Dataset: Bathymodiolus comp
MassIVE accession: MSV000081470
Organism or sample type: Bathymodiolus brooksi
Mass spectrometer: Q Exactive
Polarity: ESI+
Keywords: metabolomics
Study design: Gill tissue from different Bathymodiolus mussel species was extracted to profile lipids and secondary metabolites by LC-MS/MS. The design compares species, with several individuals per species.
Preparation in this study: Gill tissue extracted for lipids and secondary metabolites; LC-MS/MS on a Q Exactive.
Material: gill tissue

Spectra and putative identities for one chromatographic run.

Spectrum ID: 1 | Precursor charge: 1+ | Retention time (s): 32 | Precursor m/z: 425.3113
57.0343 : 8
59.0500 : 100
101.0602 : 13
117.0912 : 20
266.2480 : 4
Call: Level 2: PPG (7) | C21H44O8 | [M+H]+ | CC(O)COC(C)COC(C)COC(C)COC(C)COC(C)COC(C)CO.
Fragment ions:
- m/z 57.0343 C3H5O+
- m/z 59.0500 C3H7O+
- m/z 117.0912 C6H13O2+

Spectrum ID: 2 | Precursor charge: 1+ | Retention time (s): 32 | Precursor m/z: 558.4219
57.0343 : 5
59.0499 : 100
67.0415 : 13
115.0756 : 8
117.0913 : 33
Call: PPG (9), CC(O)COC(C)COC(C)COC(C)COC(C)COC(C)COC(C)COC(C)COC(C)CO or a close isomer (C27H56O10, [M+NH4]+).
Fragment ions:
- m/z 57.0343 C3H5O+
- m/z 59.0499 C3H7O+
- m/z 115.0756 C6H11O2+
- m/z 117.0913 C6H13O2+
Possible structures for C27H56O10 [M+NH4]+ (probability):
- PPG (9), CC(O)COC(C)COC(C)COC(C)COC(C)COC(C)COC(C)COC(C)COC(C)CO 0.48
- other 0.52

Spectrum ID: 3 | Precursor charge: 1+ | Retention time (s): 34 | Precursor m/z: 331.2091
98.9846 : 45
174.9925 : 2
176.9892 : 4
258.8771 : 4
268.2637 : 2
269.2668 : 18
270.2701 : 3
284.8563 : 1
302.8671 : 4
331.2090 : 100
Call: C15H32NaO6+; most likely C15H32O6 as [M+Na]+. No structure assigned. This ion alone may not settle the call.

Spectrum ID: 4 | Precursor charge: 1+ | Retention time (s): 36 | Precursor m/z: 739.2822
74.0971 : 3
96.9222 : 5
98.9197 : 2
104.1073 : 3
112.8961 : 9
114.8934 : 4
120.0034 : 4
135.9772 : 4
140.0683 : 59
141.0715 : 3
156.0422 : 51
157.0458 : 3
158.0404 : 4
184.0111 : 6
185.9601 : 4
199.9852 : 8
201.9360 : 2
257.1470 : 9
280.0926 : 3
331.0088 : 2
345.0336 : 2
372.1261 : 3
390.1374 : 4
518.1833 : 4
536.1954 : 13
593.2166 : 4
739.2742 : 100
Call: Unassigned.

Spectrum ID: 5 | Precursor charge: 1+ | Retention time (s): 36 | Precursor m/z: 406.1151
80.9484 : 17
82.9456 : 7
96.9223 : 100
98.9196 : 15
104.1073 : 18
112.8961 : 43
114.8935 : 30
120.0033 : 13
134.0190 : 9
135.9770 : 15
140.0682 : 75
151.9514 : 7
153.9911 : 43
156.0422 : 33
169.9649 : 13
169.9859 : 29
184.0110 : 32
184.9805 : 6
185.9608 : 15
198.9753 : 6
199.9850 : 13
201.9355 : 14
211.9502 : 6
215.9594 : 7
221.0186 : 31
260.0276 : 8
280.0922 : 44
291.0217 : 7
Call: Unknown.

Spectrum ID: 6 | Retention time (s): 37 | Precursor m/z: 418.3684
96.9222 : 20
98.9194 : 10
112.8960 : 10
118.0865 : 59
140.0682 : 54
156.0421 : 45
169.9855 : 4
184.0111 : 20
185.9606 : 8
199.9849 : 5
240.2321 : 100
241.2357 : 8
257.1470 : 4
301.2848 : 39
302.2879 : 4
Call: Not annotated.

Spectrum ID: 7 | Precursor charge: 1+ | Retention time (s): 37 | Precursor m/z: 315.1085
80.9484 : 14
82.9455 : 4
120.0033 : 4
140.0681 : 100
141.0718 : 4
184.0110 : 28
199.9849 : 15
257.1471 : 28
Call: No annotation.

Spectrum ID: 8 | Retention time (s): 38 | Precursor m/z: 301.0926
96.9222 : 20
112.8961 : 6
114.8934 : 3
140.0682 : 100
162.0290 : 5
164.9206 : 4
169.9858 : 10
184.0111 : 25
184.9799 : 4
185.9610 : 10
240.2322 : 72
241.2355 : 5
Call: No confident match or formula.

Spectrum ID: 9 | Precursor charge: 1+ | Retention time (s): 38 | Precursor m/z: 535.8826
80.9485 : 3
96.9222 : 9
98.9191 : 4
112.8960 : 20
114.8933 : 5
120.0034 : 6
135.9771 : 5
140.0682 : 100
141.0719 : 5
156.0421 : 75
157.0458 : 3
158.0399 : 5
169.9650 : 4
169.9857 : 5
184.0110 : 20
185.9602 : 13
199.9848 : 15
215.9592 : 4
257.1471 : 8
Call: Unassigned.

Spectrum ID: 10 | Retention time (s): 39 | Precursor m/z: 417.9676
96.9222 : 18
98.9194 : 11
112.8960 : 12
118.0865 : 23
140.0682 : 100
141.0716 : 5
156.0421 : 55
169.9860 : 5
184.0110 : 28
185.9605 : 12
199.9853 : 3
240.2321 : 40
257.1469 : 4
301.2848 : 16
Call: Not annotated.

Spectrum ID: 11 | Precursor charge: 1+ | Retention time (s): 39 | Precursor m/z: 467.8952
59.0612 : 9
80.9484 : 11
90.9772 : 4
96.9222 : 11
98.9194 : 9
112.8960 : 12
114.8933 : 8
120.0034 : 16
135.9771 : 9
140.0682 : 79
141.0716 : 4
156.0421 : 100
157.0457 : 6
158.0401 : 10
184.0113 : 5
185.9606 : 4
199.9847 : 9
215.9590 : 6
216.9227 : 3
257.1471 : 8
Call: No annotation.

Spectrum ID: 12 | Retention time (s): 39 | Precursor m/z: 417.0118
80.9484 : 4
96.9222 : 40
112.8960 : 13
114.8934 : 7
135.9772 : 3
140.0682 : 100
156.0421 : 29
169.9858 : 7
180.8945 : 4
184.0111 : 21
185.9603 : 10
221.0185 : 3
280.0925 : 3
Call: No confident match or formula.

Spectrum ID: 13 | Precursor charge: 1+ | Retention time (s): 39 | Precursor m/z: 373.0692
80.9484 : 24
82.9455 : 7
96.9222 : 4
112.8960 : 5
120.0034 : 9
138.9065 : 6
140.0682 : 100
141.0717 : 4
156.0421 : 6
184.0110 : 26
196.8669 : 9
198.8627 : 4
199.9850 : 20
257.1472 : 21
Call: Unassigned.

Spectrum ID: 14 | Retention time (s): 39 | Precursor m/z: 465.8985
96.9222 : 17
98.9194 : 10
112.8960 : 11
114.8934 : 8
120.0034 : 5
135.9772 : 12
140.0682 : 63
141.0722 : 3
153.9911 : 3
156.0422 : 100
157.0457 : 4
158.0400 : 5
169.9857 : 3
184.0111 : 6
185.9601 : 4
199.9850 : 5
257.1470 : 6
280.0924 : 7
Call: Unknown.

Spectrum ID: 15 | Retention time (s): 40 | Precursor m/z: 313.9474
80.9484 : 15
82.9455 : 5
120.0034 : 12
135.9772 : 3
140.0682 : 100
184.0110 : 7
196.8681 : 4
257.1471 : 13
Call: Unassigned.

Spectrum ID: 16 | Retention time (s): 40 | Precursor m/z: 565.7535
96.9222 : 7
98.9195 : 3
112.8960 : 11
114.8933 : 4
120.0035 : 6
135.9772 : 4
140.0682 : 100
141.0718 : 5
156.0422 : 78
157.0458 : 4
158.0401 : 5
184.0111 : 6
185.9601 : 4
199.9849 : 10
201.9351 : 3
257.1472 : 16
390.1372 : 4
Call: Unknown.

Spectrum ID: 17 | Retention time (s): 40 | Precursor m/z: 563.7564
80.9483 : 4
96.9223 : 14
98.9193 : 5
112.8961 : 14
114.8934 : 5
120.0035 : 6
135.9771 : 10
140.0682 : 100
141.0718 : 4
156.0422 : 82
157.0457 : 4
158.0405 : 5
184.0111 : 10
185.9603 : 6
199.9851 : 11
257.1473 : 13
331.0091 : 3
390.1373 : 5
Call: Unknown.

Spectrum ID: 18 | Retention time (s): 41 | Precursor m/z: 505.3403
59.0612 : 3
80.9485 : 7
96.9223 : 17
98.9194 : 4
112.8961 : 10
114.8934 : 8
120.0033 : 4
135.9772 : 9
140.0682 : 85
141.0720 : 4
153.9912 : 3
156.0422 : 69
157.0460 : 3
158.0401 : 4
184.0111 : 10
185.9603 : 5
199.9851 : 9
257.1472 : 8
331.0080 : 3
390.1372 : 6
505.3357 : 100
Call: Unknown.

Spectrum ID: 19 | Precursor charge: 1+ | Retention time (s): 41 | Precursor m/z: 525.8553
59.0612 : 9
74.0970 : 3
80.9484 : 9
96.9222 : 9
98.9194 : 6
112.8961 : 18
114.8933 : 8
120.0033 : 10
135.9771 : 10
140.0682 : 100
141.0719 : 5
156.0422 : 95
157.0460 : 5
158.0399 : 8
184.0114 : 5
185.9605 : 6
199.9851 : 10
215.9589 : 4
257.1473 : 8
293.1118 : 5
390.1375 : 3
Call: No confident match or formula.

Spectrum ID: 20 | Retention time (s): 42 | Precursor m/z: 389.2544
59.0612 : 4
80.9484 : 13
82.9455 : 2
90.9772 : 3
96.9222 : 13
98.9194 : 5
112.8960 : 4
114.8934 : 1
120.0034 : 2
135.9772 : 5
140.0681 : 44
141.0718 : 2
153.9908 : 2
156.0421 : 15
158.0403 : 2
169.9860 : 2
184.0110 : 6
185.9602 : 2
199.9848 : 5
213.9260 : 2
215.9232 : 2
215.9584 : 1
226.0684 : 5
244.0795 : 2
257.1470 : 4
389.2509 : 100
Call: No annotation.

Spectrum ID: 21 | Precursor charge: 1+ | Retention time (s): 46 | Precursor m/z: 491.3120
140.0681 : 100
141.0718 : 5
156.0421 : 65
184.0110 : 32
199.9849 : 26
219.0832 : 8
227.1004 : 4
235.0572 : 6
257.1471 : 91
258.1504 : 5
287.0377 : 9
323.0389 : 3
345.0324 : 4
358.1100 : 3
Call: Not annotated.

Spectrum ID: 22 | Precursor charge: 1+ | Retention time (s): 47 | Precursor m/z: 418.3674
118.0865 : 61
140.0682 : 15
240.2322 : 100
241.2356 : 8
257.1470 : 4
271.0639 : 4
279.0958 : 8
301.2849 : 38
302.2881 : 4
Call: Unassigned.
